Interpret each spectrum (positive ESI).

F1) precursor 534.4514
69.0704|8 <C5H9+>, 81.0702|21 <C6H9+>, 93.0703|13 <C7H9+>, 95.0857|39 <C7H11+>, 105.0700|8 <C8H9+>, 107.0852|12 <C8H11+>, 109.1014|32 <C8H13+>, 113.0964|11 <C7H13O+>, 119.0850|10 <C9H11+>, 121.1013|54 <C9H13+>, 123.1170|13 <C9H15+>, 127.1117|31 <C8H15O+>, 133.1011|15 <C10H13+>, 135.1168|27 <C10H15+>, 139.1114|28 <C9H15O+>, 145.1009|12 <C11H13+>, 147.1162|11 <C11H15+>, 149.1327|31 <C11H17+>, 151.1121|10 <C10H15O+>, 155.1066|10 <C9H15O2+>, 159.1162|10 <C12H15+>, 161.1323|17 <C12H17+>, 163.1474|13 <C12H19+>, 167.1424|9 <C11H19O+>, 173.1326|9 <C13H17+>, 175.1483|11 <C13H19+>, 177.1627|9 <C13H21+>, 183.1378|11 <C11H19O2+>, 187.1474|13 <C14H19+>, 189.1639|13 <C14H21+>, 201.1630|13 <C15H21+>, 231.2114|9 <C17H27+>, 329.2834|9 <C23H37O+>, 463.3903|26, 481.4046|40 <C33H53O2+ (2 H2O + NH3 lost)>, 499.4141|100 <C33H55O3+ (H2O + NH3 lost)>
Call: Ion C33H60NO4+, likely [M+NH4]+ of C33H56O4; structure open. Confidence 0.90. tR 19.7 min.

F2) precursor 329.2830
69.0702|4 <C5H9+>, 81.0704|8 <C6H9+>, 83.0858|4 <C6H11+>, 93.0700|6 <C7H9+>, 95.0858|17 <C7H11+>, 97.1012|3 <C7H13+>, 105.0700|3 <C8H9+>, 107.0857|5 <C8H11+>, 109.0648|6 <C7H9O+>, 109.1012|17 <C8H13+>, 111.1168|6 <C8H15+>, 119.0856|10 <C9H11+>, 121.1010|8 <C9H13+>, 123.1167|12 <C9H15+>, 133.1010|4 <C10H13+>, 135.1168|7 <C10H15+>, 137.0959|3 <C9H13O+>, 137.1319|5 <C10H17+>, 147.1166|6 <C11H15+>, 149.1324|8 <C11H17+>, 151.1114|3 <C10H15O+>, 159.1165|3 <C12H15+>, 161.1320|8 <C12H17+>, 163.1480|9 <C12H19+>, 173.1320|3 <C13H17+>, 175.1476|5 <C13H19+>, 177.1634|6 <C13H21+>, 187.1477|4 <C14H19+>, 189.1635|3 <C14H21+>, 201.1633|5 <C15H21+>, 205.1580|4 <C14H21O+>, 215.1792|4 <C16H23+>, 245.2265|3 <C18H29+ (C5H8O lost)>, 271.2411|9 <C20H31+ (C3H6O lost)>, 311.2723|21 <C23H35+ (H2O lost)>, 329.2833|100 <C23H37O+ (precursor)>
Call: The ion is C23H37O+. Confidence 0.92. tR 20.6 min.

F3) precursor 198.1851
55.0548|7 <C4H7+>, 57.0705|5 <C4H9+>, 67.0546|3 <C5H7+>, 69.0704|8 <C5H9+>, 71.0495|3 <C4H7O+>, 71.0859|3 <C5H11+>, 81.0703|11 <C6H9+>, 83.0493|1 <C5H7O+>, 83.0859|32 <C6H11+>, 85.0650|3 <C5H9O+>, 86.0604|7, 93.0700|4 <C7H9+>, 95.0858|9 <C7H11+>, 97.0017|2, 97.0651|9 <C6H9O+>, 97.1014|24 <C7H13+>, 100.0758|12 <C5H10NO+ (C7H14 lost)>, 107.0856|11 <C8H11+ (C4H13NO lost)>, 109.1015|6 <C8H13+ (C4H11NO lost)>, 111.0806|10 <C7H11O+ (C5H13N lost)>, 111.1169|2 <C8H15+ (C4H9NO lost)>, 114.0914|16 <C6H12NO+ (C6H12 lost)>, 115.9639|3, 121.1012|8 <C9H13+ (C3H11NO lost)>, 123.1168|6 <C9H15+ (C3H9NO lost)>, 125.0963|7 <C8H13O+ (C4H11N lost)>, 128.1070|9 <C7H14NO+ (C5H10 lost)>, 135.1168|5 <C10H15+ (C2H9NO lost)>, 139.1109|2 <C9H15O+ (C3H9N lost)>, 139.1479|5 <C10H19+ (C2H5NO lost)>, 142.1225|4 <C8H16NO+ (C4H8 lost)>, 156.1742|3, 156.9899|2, 163.1478|55 <C12H19+ (H2O + NH3 lost)>, 181.1583|44 <C12H21O+ (NH3 lost)>, 198.1849|100 <C12H24NO+ (precursor)>
Call: Level 3: related to the [M+H-H2O]+ ion of 12-Hydroxy lauric acid, O=C(O)CCCCCCCCCCCO, with +HN -O (-0.9840 Da). Ion formula C12H24NO+. Probably O replaced by NH (such as acid to amide); the site is not known. tR 19.6 min.

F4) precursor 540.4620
57.0703|2, 69.0703|2, 71.0860|2, 83.0859|2, 85.1018|3, 97.1011|3, 109.1012|3, 111.0442|3, 111.1170|3, 133.0859|1, 155.8876|1, 163.1118|4, 181.1215|7 <C11H17O2+>, 191.1064|19 <C12H15O2+>, 209.1168|17 <C12H17O3+>, 227.1273|100 <C12H19O4+>, 245.1381|12 <C12H21O5+>, 298.9998|1
Call: Precursor ion composition C32H62NO5+; no structure assigned. tR 20.8 min.

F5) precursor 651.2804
57.0704|3, 68.0983|12, 68.1014|3, 69.0706|5 <C5H9+>, 81.0704|12 <C6H9+>, 95.0857|17 <C7H11+>, 107.0858|9 <C8H11+>, 109.1012|12 <C8H13+>, 118.0359|4, 119.0856|5 <C9H11+>, 121.1016|11 <C9H13+>, 123.1170|6 <C9H15+>, 125.0962|5 <C8H13O+>, 133.1013|6 <C10H13+>, 135.1169|6 <C10H15+>, 145.1012|4 <C11H13+>, 147.1171|5 <C11H15+>, 149.1329|7 <C11H17+>, 161.1322|7 <C12H17+>, 163.1112|3, 163.1488|4 <C12H19+>, 189.1647|4, 203.1791|3, 239.0954|4, 243.2109|3, 323.2783|3, 335.2193|6, 487.2158|9 <C36H27N2+>, 499.2123|4, 517.2230|3, 527.2062|4 <C32H31O7+>, 573.2484|97 <C35H33N4O4+ (C2H6O3 lost)>, 601.2435|22 <C36H33N4O5+ (CH6O2 lost)>, 633.2700|68 <C37H37N4O6+ (H2O lost)>, 633.5219|3, 651.2840|100 <C37H39N4O7+ (precursor)>
Call: Ion C37H39N4O7+, likely [M+H]+ of C37H38N4O7; structure open. Confidence 0.90. tR 20.1 min.

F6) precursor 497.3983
67.0546|4 <C5H7+>, 69.0704|8 <C5H9+>, 81.0703|18 <C6H9+>, 93.0703|13 <C7H9+>, 95.0858|24 <C7H11+>, 97.0651|4, 105.0700|8 <C8H9+>, 107.0857|17 <C8H11+>, 109.1013|23 <C8H13+>, 113.0963|5, 119.0855|9 <C9H11+>, 121.1012|28 <C9H13+>, 123.1167|11 <C9H15+>, 125.0959|9, 133.1010|14 <C10H13+>, 135.1165|20 <C10H15+>, 139.1114|9, 145.1011|7 <C11H13+>, 147.1165|20 <C11H15+>, 149.0956|14 <C10H13O+>, 149.1323|14 <C11H17+>, 159.1170|9 <C12H15+>, 161.1325|10 <C12H17+>, 163.1120|7, 163.1485|6 <C12H19+>, 173.1322|10 <C13H17+>, 175.1484|7 <C13H19+>, 187.1481|6 <C14H19+>, 189.1642|6 <C14H21+>, 199.1489|5 <C15H19+>, 203.1791|5 <C15H23+>, 217.1587|7, 439.3559|22, 461.3790|4, 479.3886|25 <C33H51O2+ (H2O lost)>, 497.3982|100 <C33H53O3+ (precursor)>
Call: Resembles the [M+H]+ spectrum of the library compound (CC(=CCCC(C)C1CCC2(C)C3=CCC4C(C)(C)C(=O)CCC4(C)C3CCC12C)C(=O)O, m/z 455.3520); the precursor differs by +C3H6. Formula C33H52O3, [M+H]+. Treat the relationship as a lead only. tR 19.6 min.

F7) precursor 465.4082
69.0704|5 <C5H9+>, 81.0703|13 <C6H9+>, 93.0702|5 <C7H9+>, 95.0858|18 <C7H11+>, 97.1015|4 <C7H13+>, 107.0857|7 <C8H11+>, 109.1012|15 <C8H13+>, 119.0855|5 <C9H11+>, 121.1011|16 <C9H13+>, 123.1167|10 <C9H15+>, 133.1009|6 <C10H13+>, 135.1164|13 <C10H15+>, 137.1320|6 <C10H17+>, 147.1163|7 <C11H15+>, 149.1324|11 <C11H17+>, 159.1167|6 <C12H15+>, 161.1323|8 <C12H17+>, 163.1478|8 <C12H19+>, 173.1321|7 <C13H17+>, 175.1479|8 <C13H19+>, 177.1635|8 <C13H21+>, 187.1478|4 <C14H19+>, 189.1634|9 <C14H21+>, 201.1636|5 <C15H21+>, 203.1792|8 <C15H23+>, 213.1641|4 <C16H21+>, 215.1789|5 <C16H23+>, 217.1948|5 <C16H25+>, 229.1944|7 <C17H25+>, 231.2105|4 <C17H27+>, 243.2106|4 <C18H27+>, 255.2110|4 <C19H27+>, 257.2256|5 <C19H29+>, 273.2220|4 <C19H29O+>, 447.4007|9, 465.4092|100 <C33H53O+ (precursor)>
Call: Best ion formula, uncertain: C33H53O+. Another ion of the same compound would help confirm this. Confidence 0.77. tR 20.7 min.

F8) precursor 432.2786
57.9919|2, 67.0543|3, 73.0650|4, 81.0702|4, 87.0446|3, 89.0600|95 <C4H9O2+>, 93.0698|3, 95.0856|8 <C7H11+>, 96.9950|4, 107.0706|3, 107.0857|3, 109.1010|7 <C8H13+>, 119.0852|5 <C9H11+>, 121.1009|6 <C9H13+>, 133.0858|68 <C6H13O3+>, 135.1165|3, 149.1327|5 <C11H17+>, 151.1308|2, 163.1476|3, 167.0704|4 <C9H11O3+>, 168.0727|2, 175.1476|3, 177.1123|17 <C8H17O4+>, 189.1628|3, 221.1381|4, 239.1480|3, 327.2002|3, 331.1349|3, 397.3466|5, 415.2530|100 <C18H39O10+ (NH3 lost)>, 415.3448|4, 432.2813|21 <C18H42NO10+ (precursor)>
Call: [M+NH4]+ of C18H38O10: Nonaethylene glycol, OCCOCCOCCOCCOCCOCCOCCOCCOCCO, or an isomer much like it. Likely class: Organooxygen compounds. Confidence 0.90. tR 20.7 min.
Candidates for C18H38O10 [M+NH4]+, with the chance of each: Nonaethylene glycol, OCCOCCOCCOCCOCCOCCOCCOCCOCCO: 0.42 | not listed: 0.58

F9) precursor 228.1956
55.0548|6 <C4H7+>, 67.0547|14 <C5H7+>, 69.0704|13 <C5H9+>, 71.0496|6 <C4H7O+>, 81.0703|26 <C6H9+>, 83.0859|38 <C6H11+>, 85.0651|6 <C5H9O+>, 93.0700|7 <C7H9+>, 95.0858|68 <C7H11+>, 97.0649|8 <C6H9O+>, 97.1014|33 <C7H13+>, 105.0701|5 <C8H9+>, 107.0856|6 <C8H11+>, 109.1013|56 <C8H13+>, 111.0805|13 <C7H11O+>, 111.1170|8 <C8H15+>, 115.0754|5 <C6H11O2+>, 119.0856|13 <C9H11+>, 121.1011|6 <C9H13+>, 123.0803|5 <C8H11O+>, 123.1168|7 <C9H15+>, 125.0960|4, 129.0908|7 <C7H13O2+ (C6H13N lost)>, 133.1010|16 <C10H13+ (C3H13NO2 lost)>, 135.1167|7 <C10H15+ (C3H11NO2 lost)>, 137.0959|11, 141.0907|4 <C8H13O2+ (C5H13N lost)>, 147.1165|9 <C11H15+ (C2H11NO2 lost)>, 149.1323|7 <C11H17+ (C2H9NO2 lost)>, 151.1115|6 <C10H15O+ (C3H11NO lost)>, 151.1478|17 <C11H19+ (C2H7NO2 lost)>, 155.1063|4 <C9H15O2+ (C4H11N lost)>, 175.1478|100 <C13H19+ (2 H2O + NH3 lost)>, 193.1584|54 <C13H21O+ (H2O + NH3 lost)>, 211.1689|21 <C13H23O2+ (NH3 lost)>, 228.1958|33 <C13H26NO2+ (precursor)>
Call: The ion is C13H26NO2+. Confidence 1.00. tR 19.8 min.

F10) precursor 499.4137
69.0704|25 <C5H9+>, 81.0703|79 <C6H9+>, 83.0857|23 <C6H11+>, 93.0702|41 <C7H9+>, 95.0858|100 <C7H11+>, 105.0699|17 <C8H9+>, 107.0856|59 <C8H11+>, 109.1012|88 <C8H13+>, 119.0854|38 <C9H11+>, 121.1012|75 <C9H13+>, 123.1165|29 <C9H15+>, 125.0959|16 <C8H13O+>, 133.1007|39 <C10H13+>, 135.1168|51 <C10H15+>, 137.0958|16 <C9H13O+>, 137.1323|16 <C10H17+>, 139.1116|25 <C9H15O+>, 145.1008|20 <C11H13+>, 147.1167|38 <C11H15+>, 149.1322|47 <C11H17+>, 151.1115|16 <C10H15O+>, 159.1166|29 <C12H15+>, 161.1321|43 <C12H17+>, 163.1476|26 <C12H19+>, 173.1323|43 <C13H17+>, 175.1481|50 <C13H19+>, 187.1478|16 <C14H19+>, 189.1633|20 <C14H21+>, 191.1427|34 <C13H19O+>, 203.1793|16 <C15H23+>, 209.1531|61 <C13H21O2+>, 217.1951|18 <C16H25+>, 277.2147|26, 463.3936|26 <C33H51O+ (2 H2O lost)>, 481.4038|53 <C33H53O2+ (H2O lost)>, 499.4090|64 <C33H55O3+ (precursor)>
Call: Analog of 22-Hydoxy-2-hopen-1-one (CC(C)(O)C1CCC2(C)C1CCC1(C)C2CCC2C3(C)C(=O)C=CC(C)(C)C3CCC21C); mass difference +58.0419, +C3H6O. Ion C33H55O3+, neutral C33H54O3. The link is tentative. tR 20.2 min.

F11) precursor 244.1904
55.0548|7 <C4H7+>, 57.0706|8 <C4H9+>, 67.0547|11 <C5H7+>, 69.0703|15 <C5H9+>, 71.0497|4 <C4H7O+>, 71.0860|7 <C5H11+>, 81.0703|38 <C6H9+>, 83.0859|41 <C6H11+>, 85.0650|7 <C5H9O+>, 85.1015|3 <C6H13+>, 93.0701|7 <C7H9+>, 95.0858|20 <C7H11+>, 97.0650|9 <C6H9O+>, 97.1014|46 <C7H13+>, 99.0805|5, 107.0857|18 <C8H11+>, 109.1013|6 <C8H13+>, 111.0805|12 <C7H11O+>, 111.1169|9, 114.0914|3 <C6H12NO+>, 121.1012|20 <C9H13+>, 123.1169|5 <C9H15+>, 125.0961|7 <C8H13O+>, 133.1012|5, 135.1166|4 <C10H15+>, 139.1111|4 <C9H15O+>, 149.1323|2 <C11H17+ (C2H9NO3 lost)>, 163.1478|99 <C12H19+ (CH7NO3 lost)>, 173.1318|4 <C13H17+ (H9NO3 lost)>, 181.1583|100 <C12H21O+ (CH5NO2 lost)>, 198.1849|18 <C12H24NO+ (CH2O2 lost)>, 199.1690|2 <C12H23O2+ (CH3NO lost)>, 209.1532|12 <C13H21O2+ (H2O + NH3 lost)>, 226.1799|14 <C13H24NO2+ (H2O lost)>, 227.1628|8, 244.1901|33 <C13H26NO3+ (precursor)>
Call: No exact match. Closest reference: Brassylic acid, O=C(O)CCCCCCCCCCCC(=O)O ([M+H]+ 245.1747), shifted by -0.9840 (+HN -O). That gives C13H25NO3 ([M+H]+). Suggests O replaced by NH (such as acid to amide). The link is tentative. tR 19.8 min.

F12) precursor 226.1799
67.0547|24 <C5H7+>, 69.0705|5 <C5H9+>, 79.0546|6 <C6H7+>, 81.0702|60 <C6H9+>, 83.0493|5 <C5H7O+>, 83.0858|13 <C6H11+>, 85.0651|5 <C5H9O+>, 91.0545|7 <C7H7+>, 93.0701|20 <C7H9+>, 95.0858|57 <C7H11+>, 97.0650|9 <C6H9O+>, 97.1015|6 <C7H13+>, 99.0809|5 <C6H11O+>, 105.0702|5 <C8H9+>, 107.0856|41 <C8H11+>, 109.1013|10 <C8H13+>, 111.0804|9 <C7H11O+>, 114.0915|5 <C6H12NO+>, 117.0699|4 <C9H9+>, 121.1011|15 <C9H13+>, 125.0956|5 <C8H13O+>, 131.0854|23 <C10H11+ (C3H13NO2 lost)>, 135.1165|5 <C10H15+ (C3H9NO2 lost)>, 145.1010|4 <C11H13+ (C2H11NO2 lost)>, 147.1165|14 <C11H15+ (C2H9NO2 lost)>, 149.1323|20 <C11H17+ (C2H7NO2 lost)>, 161.9691|9, 163.1478|42 <C12H19+ (CH5NO2 lost)>, 173.1322|95 <C13H17+ (2 H2O + NH3 lost)>, 180.1743|16 <C12H22N+ (CH2O2 lost)>, 181.1584|6 <C12H21O+ (CH3NO lost)>, 191.1427|33 <C13H19O+ (H2O + NH3 lost)>, 198.1845|6 <C12H24NO+ (CO lost)>, 208.1689|8 <C13H22NO+ (H2O lost)>, 209.1532|44 <C13H21O2+ (NH3 lost)>, 226.1796|100 <C13H24NO2+ (precursor)>
Call: The ion is C13H24NO2+. Confidence 1.00. tR 19.8 min.

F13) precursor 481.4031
69.0702|19 <C5H9+>, 81.0703|34 <C6H9+>, 83.0856|8 <C6H11+>, 85.0651|8 <C5H9O+>, 93.0700|15 <C7H9+>, 95.0857|38 <C7H11+>, 99.0441|7 <C5H7O2+>, 105.0699|10 <C8H9+>, 107.0855|22 <C8H11+>, 109.1012|48 <C8H13+>, 119.0855|29 <C9H11+>, 121.1012|33 <C9H13+>, 123.1169|17 <C9H15+>, 125.0959|16 <C8H13O+>, 133.1010|21 <C10H13+>, 135.1166|28 <C10H15+>, 137.1319|7 <C10H17+>, 145.1008|12 <C11H13+>, 147.1164|21 <C11H15+>, 149.1324|21 <C11H17+>, 159.1163|15 <C12H15+>, 161.1318|16 <C12H17+>, 163.1477|12 <C12H19+>, 173.1321|14 <C13H17+>, 175.1474|15 <C13H19+>, 185.1322|6 <C14H17+>, 187.1478|12 <C14H19+>, 189.1632|12 <C14H21+>, 201.1629|12 <C15H21+>, 203.1794|11 <C15H23+>, 213.1633|8 <C16H21+>, 215.1786|9 <C16H23+>, 217.1941|9 <C16H25+>, 241.1936|8, 463.3935|42 <C33H51O+ (H2O lost)>, 481.4009|100 <C33H53O2+ (precursor)>
Call: The ion is C33H53O2+. Confidence 0.98. tR 20.0 min.

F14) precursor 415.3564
69.0704|30 <C5H9+>, 81.0703|39 <C6H9+>, 89.0601|12, 93.0701|24 <C7H9+>, 95.0858|61 <C7H11+>, 107.0855|26 <C8H11+>, 109.1013|54 <C8H13+>, 111.1170|52 <C8H15+>, 113.0960|22 <C7H13O+>, 119.0856|18 <C9H11+>, 121.1012|64 <C9H13+>, 123.1168|23 <C9H15+>, 127.1115|19 <C8H15O+>, 133.1010|32 <C10H13+>, 135.1167|43 <C10H15+>, 137.1327|13 <C10H17+>, 139.1115|34 <C9H15O+>, 147.1165|22 <C11H15+>, 149.1322|38 <C11H17+>, 159.1165|13 <C12H15+>, 161.1319|31 <C12H17+>, 163.1476|27 <C12H19+>, 167.1429|10 <C11H19O+>, 173.1326|13 <C13H17+>, 175.1479|16 <C13H19+>, 177.1631|21 <C13H21+>, 187.1476|12 <C14H19+>, 189.1635|29 <C14H21+>, 195.1747|10, 203.1794|20 <C15H23+>, 221.1895|16 <C15H25O+>, 231.2101|20 <C17H27+>, 243.2105|14, 261.2207|11 <C18H29O+>, 397.3456|63 <C28H45O+ (H2O lost)>, 415.3561|100 <C28H47O2+ (precursor)>
Call: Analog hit: 24(S)-hydroxycholesterol | CC(C)C(O)CCC(C)C1CCC2C3CC=C4CC(O)CCC4(C)C3CCC12C | [M+H-H2O]+ | delta +30.0106 | +CH2O. Ion formula C28H47O2+. The formula is firmer than the structure. tR 20.0 min.

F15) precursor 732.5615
57.0703|2, 60.0450|50 <C2H6NO+>, 67.0547|2, 69.0702|3, 72.0446|2, 74.0603|2, 79.0544|3, 81.0702|6 <C6H9+>, 83.0857|3, 90.0553|2, 93.0701|2, 95.0855|5 <C7H11+>, 97.0648|2, 97.1013|3, 107.0853|4, 109.1011|4 <C8H13+>, 119.0852|4 <C9H11+>, 121.1011|5 <C9H13+>, 133.1006|3, 135.1164|4, 147.1165|2, 151.1475|2, 161.1318|2, 245.2260|7 <C18H29+>, 250.2528|2, 262.2525|29 <C18H32N+>, 262.2805|2, 263.2359|5 <C18H31O+>, 272.2576|5 <C16H34NO2+>, 280.2629|31 <C18H34NO+>, 298.2734|15 <C18H36NO2+>, 314.2665|2, 316.2830|3, 534.4869|10 <C34H64NO3+>, 552.4971|43 <C34H66NO4+>, 570.5081|100 <C34H68NO5+>
Call: Ion C40H78NO10+, likely [M+H]+ of C40H77NO10; structure open. Confidence 0.98. tR 19.8 min.

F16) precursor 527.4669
55.0548|5 <C4H7+>, 57.0704|9 <C4H9+>, 69.0702|18 <C5H9+>, 81.0703|12 <C6H9+>, 83.0858|19 <C6H11+>, 89.0599|7, 93.0701|5 <C7H9+>, 95.0858|16 <C7H11+>, 97.1013|30 <C7H13+>, 107.0856|5 <C8H11+>, 109.1010|12 <C8H13+>, 111.1169|21 <C8H15+>, 119.0852|5 <C9H11+>, 121.1011|15 <C9H13+>, 123.1168|8 <C9H15+>, 125.1322|8 <C9H17+>, 133.0857|6, 133.1009|8 <C10H13+>, 135.1170|13 <C10H15+>, 137.0963|5 <C9H13O+>, 137.1322|7 <C10H17+>, 139.1119|5 <C9H15O+>, 147.1164|7 <C11H15+>, 149.1324|10 <C11H17+>, 151.1118|6 <C10H15O+>, 151.1479|5 <C11H19+>, 153.1275|8 <C10H17O+>, 161.1319|9 <C12H17+>, 165.1270|7 <C11H17O+>, 175.1489|5 <C13H19+>, 179.1426|7 <C12H19O+>, 217.1947|41 <C16H25+>, 235.2051|62 <C16H27O+>, 235.2275|5, 253.2156|100 <C16H29O2+>, 271.2262|43 <C16H31O3+>
Call: Ion C32H63O5+, likely [M+H]+ of C32H62O5; structure open. Confidence 0.78. tR 20.9 min.

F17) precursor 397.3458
67.8881|5, 81.0703|11 <C6H9+>, 83.0855|3 <C6H11+>, 93.0699|5 <C7H9+>, 95.0857|17 <C7H11+>, 97.1013|3 <C7H13+>, 105.0699|3 <C8H9+>, 107.0858|8 <C8H11+>, 109.1012|22 <C8H13+>, 113.0957|4 <C7H13O+>, 119.0852|4 <C9H11+>, 121.1010|12 <C9H13+>, 123.1169|8 <C9H15+>, 133.1009|5 <C10H13+>, 135.1167|17 <C10H15+>, 145.1008|3 <C11H13+>, 147.1167|8 <C11H15+>, 149.1322|10 <C11H17+>, 159.1167|5 <C12H15+>, 161.1321|9 <C12H17+>, 163.1474|8 <C12H19+>, 173.1316|6 <C13H17+>, 175.1478|7 <C13H19+>, 177.1637|5 <C13H21+>, 187.1477|6 <C14H19+>, 189.1633|7 <C14H21+>, 201.1633|4 <C15H21+>, 203.1788|8 <C15H23+>, 215.1788|5 <C16H23+>, 217.1947|4 <C16H25+>, 229.1940|6 <C17H25+>, 231.2094|5, 243.2102|3 <C18H27+>, 271.2413|6 <C20H31+>, 379.3359|9 <C28H43+ (H2O lost)>, 397.3452|100 <C28H45O+ (precursor)>
Call: The ion is C28H45O+. Likely class: Steroids and steroid derivatives. Confidence 1.00. tR 20.0 min.

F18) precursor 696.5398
56.0499|1, 60.0446|2, 67.0544|2, 69.0701|1, 79.0544|1, 81.0703|2, 83.0857|1, 85.0285|1, 93.0699|2, 94.0652|3, 95.0858|3, 96.0806|2, 97.1010|1, 105.0698|1, 107.0857|3, 109.1012|2, 119.0855|2, 121.1012|3, 123.1164|1, 133.1010|1, 135.1167|2, 233.2255|3, 245.2260|3, 250.2522|8 <C17H32N+>, 254.2478|1, 262.2523|100 <C18H32N+>, 264.2682|1, 272.2578|3, 280.2630|6 <C18H34NO+>, 504.4764|3, 516.4766|40 <C34H62NO2+>, 518.4924|7 <C34H64NO2+>, 534.4866|11 <C34H64NO3+>, 696.5389|64 <C40H74NO8+ (precursor)>
Call: Ion C40H74NO8+, likely [M+H]+ of C40H73NO8; structure open. Confidence 0.95. tR 21.1 min.

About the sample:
Species: Solanum swartzianum
Mass spectrometer: Q Exactive Plus
Preparation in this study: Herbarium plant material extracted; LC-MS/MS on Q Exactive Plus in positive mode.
Sample: method: positive mode, Q Exactive Plus; material: herbarium plant specimen
Title: RFA Herbarium Solanum samples 2018
MassIVE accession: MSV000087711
